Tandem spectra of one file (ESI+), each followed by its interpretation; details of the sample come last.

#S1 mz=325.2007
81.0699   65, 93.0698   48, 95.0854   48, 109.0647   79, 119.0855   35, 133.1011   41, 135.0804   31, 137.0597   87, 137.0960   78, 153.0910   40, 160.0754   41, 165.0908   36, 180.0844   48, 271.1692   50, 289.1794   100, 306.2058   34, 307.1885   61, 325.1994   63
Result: Ion formula C18H29O5+; adduct and structure open. Estimated probability 1.00. Retention time: 3.9 min.
Fragment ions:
- 325.1994: C18H29O5+ precursor
- 289.1794: C18H25O3+
- 271.1692: C18H23O2+
- 165.0908: C10H13O2+
- 153.0910: C9H13O2+
- 137.0960: C9H13O+
- 137.0597: C8H9O2+
- 135.0804: C9H11O+
- 133.1011: C10H13+
- 119.0855: C9H11+
- 109.0647: C7H9O+
- 95.0854: C7H11+
- 93.0698: C7H9+
- 81.0699: C6H9+

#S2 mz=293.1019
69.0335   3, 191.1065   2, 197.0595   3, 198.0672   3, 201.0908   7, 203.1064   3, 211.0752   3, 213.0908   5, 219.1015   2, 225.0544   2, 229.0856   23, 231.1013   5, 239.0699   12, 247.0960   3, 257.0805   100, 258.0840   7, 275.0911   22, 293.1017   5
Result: Altenuene, C15H16O6, [M+H]+, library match (level 2). SMILES COc1cc(O)c2c(c1)C1=CC(O)C(O)CC1(C)OC2=O. (Organoheterocyclic compounds > Benzopyrans). Retention time: 4.0 min.
Fragment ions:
- 293.1017: C15H17O6+ precursor
- 275.0911: C15H15O5+
- 257.0805: C15H13O4+
- 247.0960: C14H15O4+
- 239.0699: C15H11O3+
- 231.1013: C14H15O3+
- 229.0856: C14H13O3+
- 225.0544: C14H9O3+
- 219.1015: C13H15O3+
- 213.0908: C14H13O2+
- 211.0752: C14H11O2+
- 203.1064: C13H15O2+
- 201.0908: C13H13O2+
- 197.0595: C13H9O2+
- 191.1065: C12H15O2+

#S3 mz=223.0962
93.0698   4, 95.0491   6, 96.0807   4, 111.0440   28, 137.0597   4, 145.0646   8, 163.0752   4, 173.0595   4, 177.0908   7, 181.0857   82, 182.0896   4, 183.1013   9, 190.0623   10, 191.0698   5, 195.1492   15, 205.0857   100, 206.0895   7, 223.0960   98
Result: Ion C12H15O4+, likely [M+H]+ of C12H14O4; structure open. Estimated probability 0.96. Retention time: 4.0 min.
Fragment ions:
- 223.0960: C12H15O4+ precursor
- 205.0857: C12H13O3+
- 191.0698: C11H11O3+
- 190.0623: C11H10O3+•
- 181.0857: C10H13O3+
- 177.0908: C11H13O2+
- 173.0595: C11H9O2+
- 163.0752: C10H11O2+
- 145.0646: C10H9O+
- 137.0597: C8H9O2+
- 111.0440: C6H7O2+
- 95.0491: C6H7O+

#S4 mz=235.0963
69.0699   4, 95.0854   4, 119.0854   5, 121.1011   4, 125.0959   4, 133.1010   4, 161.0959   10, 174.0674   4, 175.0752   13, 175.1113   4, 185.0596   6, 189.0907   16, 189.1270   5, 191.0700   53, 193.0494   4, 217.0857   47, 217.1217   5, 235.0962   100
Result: Ion formula C13H15O4+; adduct and structure open. Estimated probability 1.00. Retention time: 4.0 min.
Fragment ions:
- 235.0962: C13H15O4+ precursor
- 217.0857: C13H13O3+
- 193.0494: C10H9O4+
- 191.0700: C11H11O3+
- 189.0907: C12H13O2+
- 185.0596: C12H9O2+
- 175.0752: C11H11O2+
- 161.0959: C11H13O+
- 133.1010: C10H13+
- 119.0854: C9H11+
- 95.0854: C7H11+
- 69.0699: C5H9+

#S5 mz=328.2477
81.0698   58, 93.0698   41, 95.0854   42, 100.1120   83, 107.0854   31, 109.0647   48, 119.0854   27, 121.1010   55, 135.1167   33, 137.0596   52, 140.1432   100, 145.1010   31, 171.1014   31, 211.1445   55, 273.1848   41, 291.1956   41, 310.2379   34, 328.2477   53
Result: Ion formula C18H34NO4+; adduct and structure open. Estimated probability 0.94. Retention time: 4.0 min.
Fragment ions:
- 328.2477: C18H34NO4+ precursor
- 310.2379: C18H32NO3+
- 171.1014: C9H15O3+
- 145.1010: C11H13+
- 140.1432: C9H18N+
- 137.0596: C8H9O2+
- 135.1167: C10H15+
- 119.0854: C9H11+
- 109.0647: C7H9O+
- 107.0854: C8H11+
- 100.1120: C6H14N+
- 95.0854: C7H11+
- 93.0698: C7H9+
- 81.0698: C6H9+

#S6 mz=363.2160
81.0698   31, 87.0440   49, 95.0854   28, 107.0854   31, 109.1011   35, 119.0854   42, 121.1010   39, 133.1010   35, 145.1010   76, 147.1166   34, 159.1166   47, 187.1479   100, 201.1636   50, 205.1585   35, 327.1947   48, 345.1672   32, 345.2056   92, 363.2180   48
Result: Ion C21H31O5+, likely [M+H]+ of C21H30O5; structure open. Estimated probability 0.88. Retention time: 4.0 min.
Fragment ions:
- 363.2180: C21H31O5+ precursor
- 345.2056: C21H29O4+
- 327.1947: C21H27O3+
- 205.1585: C14H21O+
- 201.1636: C15H21+
- 187.1479: C14H19+
- 159.1166: C12H15+
- 147.1166: C11H15+
- 145.1010: C11H13+
- 133.1010: C10H13+
- 119.0854: C9H11+
- 109.1011: C8H13+
- 107.0854: C8H11+
- 95.0854: C7H11+
- 87.0440: C4H7O2+
- 81.0698: C6H9+

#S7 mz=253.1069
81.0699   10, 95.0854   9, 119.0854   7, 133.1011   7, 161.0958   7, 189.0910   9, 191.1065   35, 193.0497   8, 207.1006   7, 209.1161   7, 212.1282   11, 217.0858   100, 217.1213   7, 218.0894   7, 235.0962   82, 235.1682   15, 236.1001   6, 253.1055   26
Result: Ion C13H17O5+, likely [M+H]+ of C13H16O5; structure open. Estimated probability 0.93. Retention time: 4.1 min.
Fragment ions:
- 253.1055: C13H17O5+ precursor
- 235.0962: C13H15O4+
- 217.0858: C13H13O3+
- 209.1161: C12H17O3+
- 207.1006: C12H15O3+
- 193.0497: C10H9O4+
- 191.1065: C12H15O2+
- 189.0910: C12H13O2+
- 161.0958: C11H13O+
- 133.1011: C10H13+
- 119.0854: C9H11+
- 95.0854: C7H11+
- 81.0699: C6H9+

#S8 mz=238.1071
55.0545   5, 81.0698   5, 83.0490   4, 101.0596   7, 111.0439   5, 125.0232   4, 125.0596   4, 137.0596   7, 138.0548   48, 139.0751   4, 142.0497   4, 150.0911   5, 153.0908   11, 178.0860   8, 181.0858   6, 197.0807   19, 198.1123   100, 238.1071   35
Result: Ion formula C12H16NO4+; adduct and structure open. Estimated probability 0.98. Retention time: 4.1 min.
Fragment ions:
- 238.1071: C12H16NO4+ precursor
- 197.0807: C10H13O4+
- 181.0858: C10H13O3+
- 178.0860: C10H12NO2+
- 153.0908: C9H13O2+
- 150.0911: C9H12NO+
- 142.0497: C6H8NO3+
- 138.0548: C7H8NO2+
- 137.0596: C8H9O2+
- 125.0596: C7H9O2+
- 125.0232: C6H5O3+
- 111.0439: C6H7O2+
- 101.0596: C5H9O2+
- 81.0698: C6H9+
- 55.0545: C4H7+

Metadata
Organism: Alternaria
Acquired on: Q Exactive
Run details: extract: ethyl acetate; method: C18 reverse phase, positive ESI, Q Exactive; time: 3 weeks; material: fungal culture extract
Project: Chemical and Genetic Fungal Diversity
Repository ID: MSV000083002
